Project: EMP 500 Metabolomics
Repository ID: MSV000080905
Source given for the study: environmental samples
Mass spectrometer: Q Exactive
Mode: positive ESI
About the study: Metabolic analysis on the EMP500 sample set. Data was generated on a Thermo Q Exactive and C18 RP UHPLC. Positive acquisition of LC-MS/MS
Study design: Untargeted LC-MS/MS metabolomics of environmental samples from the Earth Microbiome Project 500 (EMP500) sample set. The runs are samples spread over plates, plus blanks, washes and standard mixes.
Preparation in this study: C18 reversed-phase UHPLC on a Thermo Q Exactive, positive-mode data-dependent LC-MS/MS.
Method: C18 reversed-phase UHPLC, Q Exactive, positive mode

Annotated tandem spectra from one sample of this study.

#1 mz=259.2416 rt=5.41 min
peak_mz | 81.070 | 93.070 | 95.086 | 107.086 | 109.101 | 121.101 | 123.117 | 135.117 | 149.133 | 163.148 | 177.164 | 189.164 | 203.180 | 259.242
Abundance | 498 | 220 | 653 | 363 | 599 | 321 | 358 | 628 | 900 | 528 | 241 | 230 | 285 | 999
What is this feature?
Composition C19H31+; not identified further.
Fragment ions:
  81.070 C6H9+
  93.070 C7H9+
  95.086 C7H11+
  107.086 C8H11+
  109.101 C8H13+
  123.117 C9H15+
  149.133 C11H17+
  163.148 C12H19+ (loss of C7H12)
  177.164 C13H21+ (loss of C6H10)
  189.164 C14H21+ (loss of C5H10)
  203.180 C15H23+ (loss of C4H8)
  259.242 C19H31+ precursor

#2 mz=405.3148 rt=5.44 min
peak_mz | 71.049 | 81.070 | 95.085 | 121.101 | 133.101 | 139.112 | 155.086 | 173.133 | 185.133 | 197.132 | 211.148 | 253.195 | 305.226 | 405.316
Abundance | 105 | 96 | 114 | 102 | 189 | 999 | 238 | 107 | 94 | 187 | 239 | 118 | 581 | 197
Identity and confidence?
The ion is best explained as C29H41O+.
Fragment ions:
  71.049 C4H7O+
  81.070 C6H9+
  95.085 C7H11+
  139.112 C9H15O+
  155.086 C12H11+
  173.133 C13H17+
  185.133 C14H17+
  197.132 C15H17+
  211.148 C16H19+
  253.195 C19H25+
  305.226 C23H29+
  405.316 C29H41O+ precursor

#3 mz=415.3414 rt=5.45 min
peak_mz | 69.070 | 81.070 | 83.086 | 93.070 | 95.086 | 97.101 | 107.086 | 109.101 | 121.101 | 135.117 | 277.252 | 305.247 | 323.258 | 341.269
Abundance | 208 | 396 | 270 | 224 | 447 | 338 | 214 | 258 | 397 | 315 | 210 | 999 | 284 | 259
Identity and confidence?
Level 3: related to the [M+H]+ ion of 13,14-dihydro Prostaglandin F1-alpha, CCCCCC(O)CCC1C(O)CC(O)C1CCCCCCC(=O)O, with +C4H8 (+56.0626 Da). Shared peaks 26, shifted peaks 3. That gives C24H46O5 ([M+H]+). The scaffold is a hypothesis.
Fragment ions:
  69.070 C5H9+
  81.070 C6H9+
  83.086 C6H11+
  93.070 C7H9+
  95.086 C7H11+
  97.101 C7H13+
  107.086 C8H11+
  109.101 C8H13+

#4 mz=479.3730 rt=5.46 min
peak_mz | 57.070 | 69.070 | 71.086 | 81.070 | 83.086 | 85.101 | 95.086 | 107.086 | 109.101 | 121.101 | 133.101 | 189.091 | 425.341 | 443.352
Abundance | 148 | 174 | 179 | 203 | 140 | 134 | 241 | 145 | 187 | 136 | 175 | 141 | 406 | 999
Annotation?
Ion C29H51O5+, likely [M+H]+ of C29H50O5; structure open.
Fragment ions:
  57.070 C4H9+
  69.070 C5H9+
  71.086 C5H11+
  81.070 C6H9+
  83.086 C6H11+
  85.101 C6H13+
  95.086 C7H11+
  107.086 C8H11+
  109.101 C8H13+
  189.091 C12H13O2+
  425.341 C29H45O2+ (loss of 3 H2O)
  443.352 C29H47O3+ (loss of 2 H2O)

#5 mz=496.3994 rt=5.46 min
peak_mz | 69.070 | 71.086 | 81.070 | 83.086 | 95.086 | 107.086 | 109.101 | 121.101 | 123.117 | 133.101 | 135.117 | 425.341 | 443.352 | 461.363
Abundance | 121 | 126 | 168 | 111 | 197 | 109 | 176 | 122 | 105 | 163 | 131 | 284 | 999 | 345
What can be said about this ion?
Ion C29H54NO5+, likely [M+NH4]+ of C29H50O5; structure open.
Fragment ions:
  69.070 C5H9+
  71.086 C5H11+
  81.070 C6H9+
  83.086 C6H11+
  95.086 C7H11+
  107.086 C8H11+
  109.101 C8H13+
  123.117 C9H15+
  425.341 C29H45O2+ (loss of H9NO3)
  443.352 C29H47O3+ (loss of 2 H2O + NH3)
  461.363 C29H49O4+ (loss of H2O + NH3)

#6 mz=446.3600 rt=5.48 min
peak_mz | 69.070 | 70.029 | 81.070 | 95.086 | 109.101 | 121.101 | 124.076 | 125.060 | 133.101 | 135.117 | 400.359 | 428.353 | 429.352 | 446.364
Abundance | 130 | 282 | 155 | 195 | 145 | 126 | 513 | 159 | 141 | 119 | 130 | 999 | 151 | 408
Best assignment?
Tentative composition C28H48NO3+.
Fragment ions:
  69.070 C5H9+
  70.029 C3H4NO+
  81.070 C6H9+
  95.086 C7H11+
  109.101 C8H13+
  124.076 C7H10NO+
  125.060 C7H9O2+
  400.359 C27H46NO+ (loss of CH2O2)
  428.353 C28H46NO2+ (loss of H2O)
  446.364 C28H48NO3+ precursor

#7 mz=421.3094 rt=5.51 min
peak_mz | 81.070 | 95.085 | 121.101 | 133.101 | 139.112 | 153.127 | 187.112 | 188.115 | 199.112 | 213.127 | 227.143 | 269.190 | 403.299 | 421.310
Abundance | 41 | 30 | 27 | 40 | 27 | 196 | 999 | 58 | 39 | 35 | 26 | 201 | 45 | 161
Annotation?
Composition C29H41O2+; not identified further. Class: Prenol lipids.
Fragment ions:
  81.070 C6H9+
  153.127 C10H17O+
  187.112 C13H15O+
  269.190 C19H25O+
  403.299 C29H39O+ (loss of H2O)
  421.310 C29H41O2+ precursor

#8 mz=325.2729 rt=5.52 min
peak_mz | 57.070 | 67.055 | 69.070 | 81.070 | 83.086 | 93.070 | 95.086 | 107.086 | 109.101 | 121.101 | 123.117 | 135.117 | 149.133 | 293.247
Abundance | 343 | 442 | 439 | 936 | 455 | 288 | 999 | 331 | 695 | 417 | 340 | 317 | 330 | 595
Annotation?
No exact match. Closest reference: FA 18:2;O ([M+H]+ 297.2424), shifted by +28.0313 (+C2H4). (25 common, 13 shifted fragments) That gives C20H36O3 ([M+H]+). Probably C2H4 more (chain two carbons longer, or two methyls); the site is not known. The formula is firmer than the structure.
Fragment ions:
  57.070 C4H9+
  67.055 C5H7+
  69.070 C5H9+
  81.070 C6H9+
  83.086 C6H11+
  93.070 C7H9+
  95.086 C7H11+
  107.086 C8H11+
  109.101 C8H13+
  123.117 C9H15+
  149.133 C11H17+

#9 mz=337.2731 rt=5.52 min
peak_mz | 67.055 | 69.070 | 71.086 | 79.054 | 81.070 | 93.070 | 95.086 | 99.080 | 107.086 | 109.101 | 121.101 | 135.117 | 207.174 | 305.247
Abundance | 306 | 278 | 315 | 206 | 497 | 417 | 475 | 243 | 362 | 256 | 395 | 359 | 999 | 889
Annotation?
Level 3: related to FA 18:3;O, with +C3H6 (+42.0470 Da). 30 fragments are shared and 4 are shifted. Formula C21H36O3, [M+H]+. The scaffold is a hypothesis.
Fragment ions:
  67.055 C5H7+
  69.070 C5H9+
  71.086 C5H11+
  79.054 C6H7+
  81.070 C6H9+
  93.070 C7H9+
  95.086 C7H11+
  99.080 C6H11O+
  107.086 C8H11+
  109.101 C8H13+
  207.174 C14H23O+

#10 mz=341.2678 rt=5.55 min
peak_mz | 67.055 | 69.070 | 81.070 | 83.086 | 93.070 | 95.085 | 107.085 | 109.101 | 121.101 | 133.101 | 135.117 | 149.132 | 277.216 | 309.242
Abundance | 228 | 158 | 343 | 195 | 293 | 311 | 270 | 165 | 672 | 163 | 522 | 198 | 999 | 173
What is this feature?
Ion C20H37O4+, likely [M+H]+ of C20H36O4; structure open. Class: Fatty Acyls.
Fragment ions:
  67.055 C5H7+
  69.070 C5H9+
  81.070 C6H9+
  83.086 C6H11+
  93.070 C7H9+
  95.085 C7H11+
  107.085 C8H11+
  109.101 C8H13+
  149.132 C11H17+
  277.216 C18H29O2+ (loss of C2H8O2)
  309.242 C19H33O3+ (loss of CH4O)
Ranked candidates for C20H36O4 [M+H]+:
  dimethyl (E)-octadec-9-enedioate, COC(=O)CCCCCCCC=CCCCCCCCC(=O)OC (0.25)
  other (0.75)

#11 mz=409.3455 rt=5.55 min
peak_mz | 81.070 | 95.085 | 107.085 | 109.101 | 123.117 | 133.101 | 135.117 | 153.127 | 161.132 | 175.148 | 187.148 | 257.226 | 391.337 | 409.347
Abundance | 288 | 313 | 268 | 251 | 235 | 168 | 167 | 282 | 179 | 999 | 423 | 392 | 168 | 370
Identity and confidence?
Composition C29H45O+; not identified further.
Fragment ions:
  81.070 C6H9+
  95.085 C7H11+
  107.085 C8H11+
  109.101 C8H13+
  123.117 C9H15+
  153.127 C10H17O+
  161.132 C12H17+
  175.148 C13H19+
  187.148 C14H19+
  257.226 C19H29+
  391.337 C29H43+ (loss of H2O)
  409.347 C29H45O+ precursor

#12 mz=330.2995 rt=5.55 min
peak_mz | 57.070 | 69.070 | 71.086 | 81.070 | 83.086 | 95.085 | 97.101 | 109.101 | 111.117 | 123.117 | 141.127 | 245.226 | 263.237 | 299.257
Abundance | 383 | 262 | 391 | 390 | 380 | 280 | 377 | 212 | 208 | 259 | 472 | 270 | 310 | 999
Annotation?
Composition C19H40NO3+; not identified further. Class: Fatty Acyls.
Fragment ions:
  57.070 C4H9+
  69.070 C5H9+
  71.086 C5H11+
  81.070 C6H9+
  83.086 C6H11+
  95.085 C7H11+
  97.101 C7H13+
  109.101 C8H13+
  111.117 C8H15+
  123.117 C9H15+
  141.127 C9H17O+
  245.226 C18H29+ (loss of CH11NO3)
  263.237 C18H31O+ (loss of CH9NO2)
  299.257 C18H35O3+ (loss of CH5N)

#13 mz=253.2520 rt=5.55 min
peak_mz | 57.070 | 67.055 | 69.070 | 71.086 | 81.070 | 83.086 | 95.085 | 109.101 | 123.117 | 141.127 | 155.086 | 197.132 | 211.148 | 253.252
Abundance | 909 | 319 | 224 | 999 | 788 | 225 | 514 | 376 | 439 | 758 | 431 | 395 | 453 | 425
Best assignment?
Composition C17H33O+; not identified further. Class: Fatty Acyls.
Fragment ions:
  57.070 C4H9+
  67.055 C5H7+
  69.070 C5H9+
  71.086 C5H11+
  81.070 C6H9+
  83.086 C6H11+
  95.085 C7H11+
  109.101 C8H13+
  123.117 C9H15+
  141.127 C9H17O+
  253.252 C17H33O+ precursor

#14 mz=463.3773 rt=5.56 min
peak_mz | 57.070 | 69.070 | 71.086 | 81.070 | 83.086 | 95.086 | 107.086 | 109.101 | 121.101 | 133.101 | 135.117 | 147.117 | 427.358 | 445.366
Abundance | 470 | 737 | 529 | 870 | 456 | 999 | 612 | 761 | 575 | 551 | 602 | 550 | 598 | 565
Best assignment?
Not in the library, but it fragments like Panaxadiol (CC1(C)CCCC(C)(C2CCC3(C)C2C(O)CC2C4(C)CCC(O)C(C)(C)C4CCC23C)O1) offset by +1.9793 = +O -CH2. 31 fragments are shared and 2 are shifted. Formula C29H50O4, [M+H]+. The formula is firmer than the structure.
Fragment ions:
  57.070 C4H9+
  69.070 C5H9+
  81.070 C6H9+
  83.086 C6H11+
  95.086 C7H11+
  107.086 C8H11+
  109.101 C8H13+
  427.358 C29H47O2+ (loss of 2 H2O)
  445.366 C29H49O3+ (loss of H2O)

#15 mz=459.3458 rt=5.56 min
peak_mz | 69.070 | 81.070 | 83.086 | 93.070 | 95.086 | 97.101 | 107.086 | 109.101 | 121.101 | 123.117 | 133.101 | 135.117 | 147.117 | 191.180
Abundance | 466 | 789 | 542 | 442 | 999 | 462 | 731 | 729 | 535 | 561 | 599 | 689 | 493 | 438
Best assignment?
Level 3: related to the [M+H-H2O]+ ion of cholestan-6-oxo-3,5-diol (LMST01010126), CC(C)CCCC(C)C1CCC2C3CC(=O)C4(O)CC(O)CCC4(C)C3CCC12C, with +C2H2O2 (+58.0055 Da). (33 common, 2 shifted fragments) That gives C29H47O4+. Treat the relationship as a lead only.
Fragment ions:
  69.070 C5H9+
  81.070 C6H9+
  83.086 C6H11+
  93.070 C7H9+
  95.086 C7H11+
  97.101 C7H13+
  107.086 C8H11+
  109.101 C8H13+
  123.117 C9H15+

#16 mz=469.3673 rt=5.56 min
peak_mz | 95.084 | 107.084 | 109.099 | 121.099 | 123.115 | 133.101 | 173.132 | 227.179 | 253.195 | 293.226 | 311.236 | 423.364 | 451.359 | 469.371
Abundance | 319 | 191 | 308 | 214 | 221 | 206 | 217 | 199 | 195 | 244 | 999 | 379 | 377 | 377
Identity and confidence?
Composition C31H49O3+; not identified further.
Fragment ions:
  173.132 C13H17+
  227.179 C17H23+
  253.195 C19H25+
  293.226 C22H29+
  311.236 C22H31O+
  423.364 C30H47O+ (loss of CH2O2)
  451.359 C31H47O2+ (loss of H2O)
  469.371 C31H49O3+ precursor

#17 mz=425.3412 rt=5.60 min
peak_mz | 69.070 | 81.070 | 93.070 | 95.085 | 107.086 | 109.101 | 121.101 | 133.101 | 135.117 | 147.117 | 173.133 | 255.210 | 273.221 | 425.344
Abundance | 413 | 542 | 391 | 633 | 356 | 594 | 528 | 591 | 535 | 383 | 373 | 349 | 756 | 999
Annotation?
Composition C29H45O2+; not identified further.
Fragment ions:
  69.070 C5H9+
  81.070 C6H9+
  93.070 C7H9+
  95.085 C7H11+
  107.086 C8H11+
  109.101 C8H13+
  173.133 C13H17+
  255.210 C19H27+
  273.221 C19H29O+
  425.344 C29H45O2+ precursor

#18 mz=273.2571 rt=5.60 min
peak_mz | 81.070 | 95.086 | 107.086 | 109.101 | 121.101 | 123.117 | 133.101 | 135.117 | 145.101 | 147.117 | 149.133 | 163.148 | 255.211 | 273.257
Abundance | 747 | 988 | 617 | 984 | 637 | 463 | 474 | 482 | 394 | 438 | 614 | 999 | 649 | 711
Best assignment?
Composition C20H33+; not identified further.
Fragment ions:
  81.070 C6H9+
  95.086 C7H11+
  107.086 C8H11+
  109.101 C8H13+
  123.117 C9H15+
  149.133 C11H17+
  163.148 C12H19+
  273.257 C20H33+ precursor

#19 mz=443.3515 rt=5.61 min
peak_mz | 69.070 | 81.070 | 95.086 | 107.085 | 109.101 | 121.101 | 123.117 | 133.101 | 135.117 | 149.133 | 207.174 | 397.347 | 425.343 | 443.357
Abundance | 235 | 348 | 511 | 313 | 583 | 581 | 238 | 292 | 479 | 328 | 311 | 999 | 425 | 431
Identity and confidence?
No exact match. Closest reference: Ursolic acid, CC1CCC2(C(=O)O)CCC3(C)C(=CCC4C5(C)CCC(O)C(C)(C)C5CCC43C)C2C1C ([M+H]+ 457.3676), shifted by -14.0157 (-CH2). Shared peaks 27, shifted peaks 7. So [M+H]+ of C29H46O3. Suggests one CH2 fewer (demethylated form or lower homolog). The scaffold is a hypothesis.
Fragment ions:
  69.070 C5H9+
  81.070 C6H9+
  95.086 C7H11+
  107.085 C8H11+
  109.101 C8H13+
  123.117 C9H15+
  149.133 C11H17+
  207.174 C14H23O+
  397.347 C28H45O+ (loss of CH2O2)
  425.343 C29H45O2+ (loss of H2O)
  443.357 C29H47O3+ precursor

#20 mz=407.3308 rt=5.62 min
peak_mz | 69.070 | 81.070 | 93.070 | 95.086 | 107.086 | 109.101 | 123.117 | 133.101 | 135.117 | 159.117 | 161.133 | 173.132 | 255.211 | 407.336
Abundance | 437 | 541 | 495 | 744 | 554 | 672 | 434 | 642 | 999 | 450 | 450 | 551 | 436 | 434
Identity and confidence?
Tentative composition C29H43O+.
Fragment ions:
  69.070 C5H9+
  81.070 C6H9+
  93.070 C7H9+
  95.086 C7H11+
  107.086 C8H11+
  109.101 C8H13+
  123.117 C9H15+
  161.133 C12H17+
  173.132 C13H17+
  255.211 C19H27+

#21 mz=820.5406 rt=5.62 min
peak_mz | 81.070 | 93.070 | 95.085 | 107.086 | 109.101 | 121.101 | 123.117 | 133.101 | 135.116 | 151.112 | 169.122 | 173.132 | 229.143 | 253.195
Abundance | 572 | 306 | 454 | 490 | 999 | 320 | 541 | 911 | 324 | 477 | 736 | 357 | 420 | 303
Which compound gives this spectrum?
Composition C42H78NO14+; not identified further.
Fragment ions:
  81.070 C6H9+
  93.070 C7H9+
  95.085 C7H11+
  107.086 C8H11+
  109.101 C8H13+
  123.117 C9H15+
  151.112 C10H15O+
  169.122 C10H17O2+
  173.132 C13H17+
  229.143 C12H21O4+
  253.195 C19H25+

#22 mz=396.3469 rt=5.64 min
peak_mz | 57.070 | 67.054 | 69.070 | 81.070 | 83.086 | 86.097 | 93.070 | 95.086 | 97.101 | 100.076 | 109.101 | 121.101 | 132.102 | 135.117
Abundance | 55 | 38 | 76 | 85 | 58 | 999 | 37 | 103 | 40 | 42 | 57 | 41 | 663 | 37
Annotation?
Ion C24H46NO3+, likely [M+H]+ of C24H45NO3; structure open. Class: Carboxylic acids and derivatives.
Fragment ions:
  57.070 C4H9+
  69.070 C5H9+
  81.070 C6H9+
  83.086 C6H11+
  86.097 C5H12N+
  95.086 C7H11+
  100.076 C5H10NO+
  109.101 C8H13+
  132.102 C6H14NO2+

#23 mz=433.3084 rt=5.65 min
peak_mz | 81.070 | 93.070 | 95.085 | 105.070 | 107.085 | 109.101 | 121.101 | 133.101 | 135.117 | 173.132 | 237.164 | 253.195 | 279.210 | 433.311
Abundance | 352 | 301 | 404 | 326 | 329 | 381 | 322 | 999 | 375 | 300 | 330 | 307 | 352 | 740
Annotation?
Composition C30H41O2+; not identified further.
Fragment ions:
  81.070 C6H9+
  93.070 C7H9+
  95.085 C7H11+
  105.070 C8H9+
  107.085 C8H11+
  109.101 C8H13+
  173.132 C13H17+
  237.164 C18H21+
  253.195 C19H25+
  279.210 C21H27+
  433.311 C30H41O2+ precursor

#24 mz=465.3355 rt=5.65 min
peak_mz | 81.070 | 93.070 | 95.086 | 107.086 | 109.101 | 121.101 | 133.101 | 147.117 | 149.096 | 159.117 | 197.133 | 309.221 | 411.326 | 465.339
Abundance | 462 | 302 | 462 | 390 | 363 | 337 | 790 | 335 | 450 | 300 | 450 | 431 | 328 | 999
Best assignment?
Tentative composition C31H45O3+.
Fragment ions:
  81.070 C6H9+
  93.070 C7H9+
  95.086 C7H11+
  107.086 C8H11+
  109.101 C8H13+
  149.096 C10H13O+
  197.133 C15H17+
  309.221 C22H29O+
  411.326 C28H43O2+ (loss of C3H2O)
  465.339 C31H45O3+ precursor

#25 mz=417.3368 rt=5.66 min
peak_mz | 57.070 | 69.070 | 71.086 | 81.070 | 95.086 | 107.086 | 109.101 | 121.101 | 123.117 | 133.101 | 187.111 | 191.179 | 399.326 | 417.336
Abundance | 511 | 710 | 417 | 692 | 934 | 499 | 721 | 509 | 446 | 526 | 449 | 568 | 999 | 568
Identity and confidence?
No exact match. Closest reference: 7alpha-Hydroxycholesterol, CC(C)CCCC(C)C1CCC2C3C(O)C=C4CC(O)CCC4(C)C3CCC12C ([M+H-H2O]+ 385.3465), shifted by +31.9898 (+O2). 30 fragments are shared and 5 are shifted. Ion formula C27H45O3+. The formula is firmer than the structure.
Fragment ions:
  57.070 C4H9+
  69.070 C5H9+
  71.086 C5H11+
  81.070 C6H9+
  95.086 C7H11+
  107.086 C8H11+
  109.101 C8H13+
  123.117 C9H15+
  399.326 C27H43O2+ (loss of H2O)
  417.336 C27H45O3+ precursor

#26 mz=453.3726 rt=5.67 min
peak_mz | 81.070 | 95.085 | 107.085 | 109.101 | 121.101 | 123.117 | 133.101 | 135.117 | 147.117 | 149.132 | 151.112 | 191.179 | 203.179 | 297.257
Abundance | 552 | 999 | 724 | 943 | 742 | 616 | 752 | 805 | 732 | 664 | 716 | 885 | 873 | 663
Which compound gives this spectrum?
Composition C31H49O2+; not identified further. Class: Prenol lipids.
Fragment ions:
  81.070 C6H9+
  95.085 C7H11+
  107.085 C8H11+
  109.101 C8H13+
  123.117 C9H15+
  149.132 C11H17+
  151.112 C10H15O+
  191.179 C14H23+
  203.179 C15H23+
  297.257 C22H33+

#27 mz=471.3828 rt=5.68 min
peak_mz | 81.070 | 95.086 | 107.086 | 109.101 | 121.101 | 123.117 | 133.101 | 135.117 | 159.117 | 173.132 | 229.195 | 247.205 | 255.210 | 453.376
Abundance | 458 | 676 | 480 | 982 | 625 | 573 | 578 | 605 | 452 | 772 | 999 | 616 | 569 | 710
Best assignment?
Ion C31H51O3+, likely [M+H]+ of C31H50O3; structure open. Class: Prenol lipids.
Fragment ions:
  81.070 C6H9+
  95.086 C7H11+
  107.086 C8H11+
  109.101 C8H13+
  123.117 C9H15+
  173.132 C13H17+
  229.195 C17H25+
  247.205 C17H27O+
  255.210 C19H27+
Ranked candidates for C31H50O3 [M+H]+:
  Eburicoic acid, C=C(CCC(C(=O)O)C1CCC2(C)C3=C(CCC12C)C1(C)CCC(O)C(C)(C)C1CC3)C(C)C (0.31)
  COC(=O)C(CCC=C(C)C)C1CCC2(C)C3=C(CCC12C)C1(C)CCC(O)C(C)(C)C1CC3 (0.15)
  C=C(CCC(OC=O)C1CCC2(C)C3=C(CCC12C)C1(C)CCC(O)C(C)(C)C1CC3)C(C)C (0.05)
  other (0.49)

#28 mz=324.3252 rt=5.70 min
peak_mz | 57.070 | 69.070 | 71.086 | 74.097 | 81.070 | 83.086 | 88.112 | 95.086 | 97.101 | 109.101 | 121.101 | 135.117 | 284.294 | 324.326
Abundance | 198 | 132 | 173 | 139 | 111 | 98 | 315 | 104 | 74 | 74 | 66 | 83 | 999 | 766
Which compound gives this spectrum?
Composition C21H42NO+; not identified further.
Fragment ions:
  57.070 C4H9+
  69.070 C5H9+
  71.086 C5H11+
  74.097 C4H12N+
  81.070 C6H9+
  83.086 C6H11+
  88.112 C5H14N+
  95.086 C7H11+
  97.101 C7H13+
  109.101 C8H13+
  284.294 C18H38NO+ (loss of C3H4)
  324.326 C21H42NO+ precursor

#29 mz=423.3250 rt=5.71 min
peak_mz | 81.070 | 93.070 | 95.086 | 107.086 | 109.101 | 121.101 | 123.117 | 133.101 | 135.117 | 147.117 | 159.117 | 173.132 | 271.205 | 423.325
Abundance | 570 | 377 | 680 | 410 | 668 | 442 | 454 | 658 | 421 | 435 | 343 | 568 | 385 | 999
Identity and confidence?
Composition C29H43O2+; not identified further. Class: Prenol lipids.
Fragment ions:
  81.070 C6H9+
  93.070 C7H9+
  95.086 C7H11+
  107.086 C8H11+
  109.101 C8H13+
  123.117 C9H15+
  173.132 C13H17+
  271.205 C19H27O+
  423.325 C29H43O2+ precursor

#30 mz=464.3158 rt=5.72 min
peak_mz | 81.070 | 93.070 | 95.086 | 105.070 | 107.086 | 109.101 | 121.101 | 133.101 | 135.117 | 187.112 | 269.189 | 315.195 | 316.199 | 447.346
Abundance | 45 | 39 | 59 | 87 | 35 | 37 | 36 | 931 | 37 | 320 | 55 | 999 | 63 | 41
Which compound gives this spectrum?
Ion C30H42NO3+, likely [M+NH4]+ of C30H38O3; structure open. Class: Prenol lipids.
Fragment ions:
  81.070 C6H9+
  95.086 C7H11+
  105.070 C8H9+
  187.112 C13H15O+
  269.189 C19H25O+
  315.195 C20H27O3+
